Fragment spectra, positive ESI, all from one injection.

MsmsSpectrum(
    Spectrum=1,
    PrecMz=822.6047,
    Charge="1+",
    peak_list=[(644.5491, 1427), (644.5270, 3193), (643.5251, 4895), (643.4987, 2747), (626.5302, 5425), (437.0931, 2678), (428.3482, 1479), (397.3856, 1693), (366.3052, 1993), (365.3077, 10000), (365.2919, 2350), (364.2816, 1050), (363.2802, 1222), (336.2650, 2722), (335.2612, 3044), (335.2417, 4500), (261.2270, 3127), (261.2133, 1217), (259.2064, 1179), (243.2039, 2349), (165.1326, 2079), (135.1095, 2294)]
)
Level 4: C47H84NO10+. Elutes at 4.4 min. CE 20.

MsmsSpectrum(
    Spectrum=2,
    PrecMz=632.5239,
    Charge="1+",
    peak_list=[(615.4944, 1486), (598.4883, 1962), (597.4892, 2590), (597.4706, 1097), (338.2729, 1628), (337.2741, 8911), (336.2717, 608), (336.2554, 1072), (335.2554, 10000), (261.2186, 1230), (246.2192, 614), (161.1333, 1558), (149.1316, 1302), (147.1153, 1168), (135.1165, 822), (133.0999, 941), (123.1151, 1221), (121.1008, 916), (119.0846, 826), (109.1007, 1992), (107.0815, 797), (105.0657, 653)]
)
diacylglycerol; DG 18:2_18:3; C39H66O5; [M+NH4]+. Elutes at 4.6 min. CE 20.

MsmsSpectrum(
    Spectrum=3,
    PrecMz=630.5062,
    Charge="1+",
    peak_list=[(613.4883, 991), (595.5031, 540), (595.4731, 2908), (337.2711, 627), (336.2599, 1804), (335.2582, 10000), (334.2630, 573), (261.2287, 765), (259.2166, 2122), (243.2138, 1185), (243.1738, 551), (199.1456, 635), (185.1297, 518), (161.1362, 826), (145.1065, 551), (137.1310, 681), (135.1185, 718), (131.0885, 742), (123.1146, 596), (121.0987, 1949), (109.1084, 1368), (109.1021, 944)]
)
Level 3: DG 18:3_18:3 | C39H64O5 | [M+NH4]+. Elutes at 4.4 min. CE 20.

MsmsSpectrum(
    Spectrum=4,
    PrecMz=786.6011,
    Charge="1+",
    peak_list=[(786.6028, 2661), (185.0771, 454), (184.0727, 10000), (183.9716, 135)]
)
The ion is C44H85NO8P+. Likely class: Glycerophospholipids. Estimated probability 0.90. Elutes at 4.7 min. CE 20.

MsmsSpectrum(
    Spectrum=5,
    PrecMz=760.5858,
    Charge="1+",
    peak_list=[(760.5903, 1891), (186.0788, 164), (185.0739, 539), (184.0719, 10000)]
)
The ion is C42H83NO8P+. Likely class: Glycerophospholipids. Estimated probability 1.00. Elutes at 4.6 min. CE 20.

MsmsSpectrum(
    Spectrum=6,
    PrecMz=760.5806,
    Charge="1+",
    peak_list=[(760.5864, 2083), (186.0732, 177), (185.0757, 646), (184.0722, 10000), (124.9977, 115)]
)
C42H83NO8P+; most likely C42H82NO8P as [M+H]+. No structure assigned. Likely class: Glycerophospholipids. Estimated probability 0.96. Elutes at 4.5 min. CE 20.

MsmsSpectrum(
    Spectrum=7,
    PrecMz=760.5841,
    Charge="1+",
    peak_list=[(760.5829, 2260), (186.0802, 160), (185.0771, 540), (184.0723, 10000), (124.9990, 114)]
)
C42H83NO8P+; most likely C42H82NO8P as [M+H]+. No structure assigned. Likely class: Glycerophospholipids. Estimated probability 0.98. Elutes at 4.6 min. CE 20.

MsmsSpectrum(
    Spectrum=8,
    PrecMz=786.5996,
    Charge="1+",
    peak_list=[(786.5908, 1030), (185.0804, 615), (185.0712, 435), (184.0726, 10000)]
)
The ion is C44H85NO8P+. Likely class: Glycerophospholipids. Estimated probability 1.00. Elutes at 4.6 min. CE 20.

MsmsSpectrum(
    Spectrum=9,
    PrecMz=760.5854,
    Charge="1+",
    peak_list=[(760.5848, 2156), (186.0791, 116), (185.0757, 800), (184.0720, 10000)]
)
The ion is C42H83NO8P+. Likely class: Glycerophospholipids. Estimated probability 1.00. Elutes at 4.6 min. CE 20.

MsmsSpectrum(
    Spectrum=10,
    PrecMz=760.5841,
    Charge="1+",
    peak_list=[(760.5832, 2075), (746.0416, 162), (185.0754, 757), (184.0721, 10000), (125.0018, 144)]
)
C42H83NO8P+; most likely C42H82NO8P as [M+H]+. No structure assigned. Likely class: Glycerophospholipids. Estimated probability 0.96. Elutes at 4.6 min. CE 20.

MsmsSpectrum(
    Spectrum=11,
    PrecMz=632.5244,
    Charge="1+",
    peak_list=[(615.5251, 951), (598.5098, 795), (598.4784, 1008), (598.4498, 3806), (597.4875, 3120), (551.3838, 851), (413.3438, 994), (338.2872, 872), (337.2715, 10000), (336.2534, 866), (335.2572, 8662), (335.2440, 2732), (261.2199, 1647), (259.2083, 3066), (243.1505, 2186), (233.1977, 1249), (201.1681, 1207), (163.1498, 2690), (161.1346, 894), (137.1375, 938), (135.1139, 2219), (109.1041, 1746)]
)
The ion is C39H70NO5+. Likely class: Glycerolipids. Estimated probability 0.98. Elutes at 4.6 min. CE 20.

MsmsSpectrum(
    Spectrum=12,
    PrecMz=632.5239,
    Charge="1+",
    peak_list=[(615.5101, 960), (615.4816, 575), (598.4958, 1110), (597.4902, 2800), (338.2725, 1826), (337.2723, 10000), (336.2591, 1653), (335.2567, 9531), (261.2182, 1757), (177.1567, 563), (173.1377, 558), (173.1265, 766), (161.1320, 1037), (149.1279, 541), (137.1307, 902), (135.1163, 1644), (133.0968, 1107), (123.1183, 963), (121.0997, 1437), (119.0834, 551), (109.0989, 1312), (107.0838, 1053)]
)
Lipid: DG 18:2_18:3 (C39H66O5, [M+NH4]+). Elutes at 4.6 min. CE 20.

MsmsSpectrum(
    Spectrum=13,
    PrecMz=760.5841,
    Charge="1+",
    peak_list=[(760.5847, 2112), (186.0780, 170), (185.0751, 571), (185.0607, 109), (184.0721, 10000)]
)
C42H83NO8P+; most likely C42H82NO8P as [M+H]+. No structure assigned. Likely class: Glycerophospholipids. Estimated probability 0.98. Elutes at 4.5 min. CE 20.

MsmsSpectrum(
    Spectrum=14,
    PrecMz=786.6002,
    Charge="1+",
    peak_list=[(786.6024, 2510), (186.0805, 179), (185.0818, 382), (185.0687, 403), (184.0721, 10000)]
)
The ion is C44H85NO8P+. Likely class: Glycerophospholipids. Estimated probability 1.00. Elutes at 4.6 min. CE 20.

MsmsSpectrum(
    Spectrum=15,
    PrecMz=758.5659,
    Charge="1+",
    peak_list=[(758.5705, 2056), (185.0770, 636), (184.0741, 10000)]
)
C42H81NO8P+; most likely C42H80NO8P as [M+H]+. No structure assigned. Likely class: Glycerophospholipids. Estimated probability 0.94. Elutes at 4.3 min. CE 20.

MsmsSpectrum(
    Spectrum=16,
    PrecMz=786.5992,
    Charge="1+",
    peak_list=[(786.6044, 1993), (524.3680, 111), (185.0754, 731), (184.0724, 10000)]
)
The ion is C44H85NO8P+. Likely class: Glycerophospholipids. Estimated probability 0.92. Elutes at 4.6 min. CE 20.

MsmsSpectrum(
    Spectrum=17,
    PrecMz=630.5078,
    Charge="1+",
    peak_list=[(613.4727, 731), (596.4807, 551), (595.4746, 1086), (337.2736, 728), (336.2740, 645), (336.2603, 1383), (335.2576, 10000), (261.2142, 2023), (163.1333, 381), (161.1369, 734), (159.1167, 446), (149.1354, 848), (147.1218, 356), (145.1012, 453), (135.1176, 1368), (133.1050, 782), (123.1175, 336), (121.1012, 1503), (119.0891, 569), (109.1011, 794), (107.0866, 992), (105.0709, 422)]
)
[M+NH4]+ of DG 18:3_18:3, C39H64O5 (rule-based lipid annotation). Elutes at 4.3 min. CE 20.

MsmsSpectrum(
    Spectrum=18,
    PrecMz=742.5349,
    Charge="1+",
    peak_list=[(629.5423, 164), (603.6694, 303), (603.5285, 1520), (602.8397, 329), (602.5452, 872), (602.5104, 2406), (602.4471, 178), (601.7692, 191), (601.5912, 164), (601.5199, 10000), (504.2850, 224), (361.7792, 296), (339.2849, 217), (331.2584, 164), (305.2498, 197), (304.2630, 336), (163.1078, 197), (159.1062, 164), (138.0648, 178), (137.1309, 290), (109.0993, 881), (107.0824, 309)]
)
PE 36:3, C41H76NO8P, [M+H]+; phosphatidylethanolamine by its class-specific fragments. Elutes at 4.4 min. CE 20.

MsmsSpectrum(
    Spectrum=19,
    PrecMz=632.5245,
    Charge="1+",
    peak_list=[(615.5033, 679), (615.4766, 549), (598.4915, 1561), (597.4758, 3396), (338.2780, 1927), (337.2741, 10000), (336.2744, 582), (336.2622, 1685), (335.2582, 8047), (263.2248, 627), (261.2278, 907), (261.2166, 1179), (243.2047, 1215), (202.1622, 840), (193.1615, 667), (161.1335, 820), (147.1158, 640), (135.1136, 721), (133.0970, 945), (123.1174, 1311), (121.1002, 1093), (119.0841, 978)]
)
C39H70NO5+; most likely C39H66O5 as [M+NH4]+. No structure assigned. Likely class: Glycerolipids. Estimated probability 0.99. Elutes at 4.6 min. CE 20.

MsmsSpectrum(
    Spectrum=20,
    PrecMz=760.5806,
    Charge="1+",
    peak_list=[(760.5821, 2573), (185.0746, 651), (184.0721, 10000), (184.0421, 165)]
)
The ion is C42H83NO8P+. Likely class: Glycerophospholipids. Estimated probability 0.99. Elutes at 4.5 min. CE 20.

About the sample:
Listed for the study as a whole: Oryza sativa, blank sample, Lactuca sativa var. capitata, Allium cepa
MS platform: Waters Xevo G2 Q-Tof
Run details: organism: Lindera praecox; tissue: leaf, stem
Study: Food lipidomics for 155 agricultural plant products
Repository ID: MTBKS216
